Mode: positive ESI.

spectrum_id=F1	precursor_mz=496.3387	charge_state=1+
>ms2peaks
m/z=76.0811; ab=11
m/z=104.1076; ab=38; annotation=C5H14NO+
m/z=112.0284; ab=13
m/z=124.9992; ab=17; annotation=C2H6O4P+
m/z=140.0685; ab=13
m/z=167.9802; ab=16
m/z=184.0730; ab=100; annotation=C5H15NO4P+
m/z=191.0776; ab=13
m/z=258.1088; ab=13; annotation=C8H21NO6P+
m/z=313.2761; ab=16
m/z=405.3083; ab=13
m/z=437.2032; ab=26
m/z=475.1960; ab=16
m/z=479.3288; ab=12
Annotation: Fragments are those of a lysophosphatidylcholine. Mass fits LPC 16:0, C24H50NO7P, as [M+H]+. Elutes at 406 s.

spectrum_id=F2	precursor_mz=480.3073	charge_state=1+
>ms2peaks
m/z=95.0869; ab=10
m/z=97.1003; ab=13; annotation=C7H13+
m/z=98.9846; ab=16; annotation=H4O4P+
m/z=109.0991; ab=13
m/z=123.1198; ab=16
m/z=165.1641; ab=8; annotation=C12H21+
m/z=247.2392; ab=8; annotation=C18H31+
m/z=265.2459; ab=13
m/z=308.2959; ab=27; annotation=C20H38NO+ (loss of C3H9O6P)
m/z=321.2887; ab=6
m/z=323.9719; ab=7
m/z=339.2329; ab=6
m/z=339.2891; ab=100; annotation=C21H39O3+ (loss of C2H8NO4P)
m/z=340.2928; ab=36
Annotation: Level 3: LPE 18:1 | C23H46NO7P | [M+H]+. Elutes at 410 s.

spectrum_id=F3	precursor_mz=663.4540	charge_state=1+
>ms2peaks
m/z=383.1442; ab=11
m/z=384.1447; ab=6
m/z=439.2019; ab=42; annotation=C26H32O4P+
m/z=440.2089; ab=8
m/z=450.2745; ab=7
m/z=495.2656; ab=100; annotation=C30H40O4P+ (loss of C12H24)
m/z=496.2703; ab=36
m/z=497.2681; ab=16
m/z=551.3306; ab=88; annotation=C34H48O4P+ (loss of C8H16)
m/z=552.3324; ab=26
m/z=553.3207; ab=18
m/z=607.3931; ab=30; annotation=C38H56O4P+ (loss of C4H8)
m/z=608.3923; ab=13
m/z=663.4557; ab=15; annotation=precursor
Annotation: Tentative: Tris(2,4-di-tert-butylphenyl)phosphate (C42H63O4P, [M+H]+), CC(C)(C)c1ccc(OP(=O)(Oc2ccc(C(C)(C)C)cc2C(C)(C)C)Oc2ccc(C(C)(C)C)cc2C(C)(C)C)c(C(C)(C)C)c1, or a close isomer. Compound class: Organic acids and derivatives > Organic phosphoric acids and derivatives. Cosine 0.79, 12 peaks. Elutes at 525 s.

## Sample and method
Species: Pseudomonas aeruginosa
Instrument: maXis
Preparation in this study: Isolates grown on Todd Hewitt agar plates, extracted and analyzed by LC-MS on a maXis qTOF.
Medium: Todd Hewitt agar
Material: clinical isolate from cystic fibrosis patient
Title: CF Strains Todd Hewitt Agar
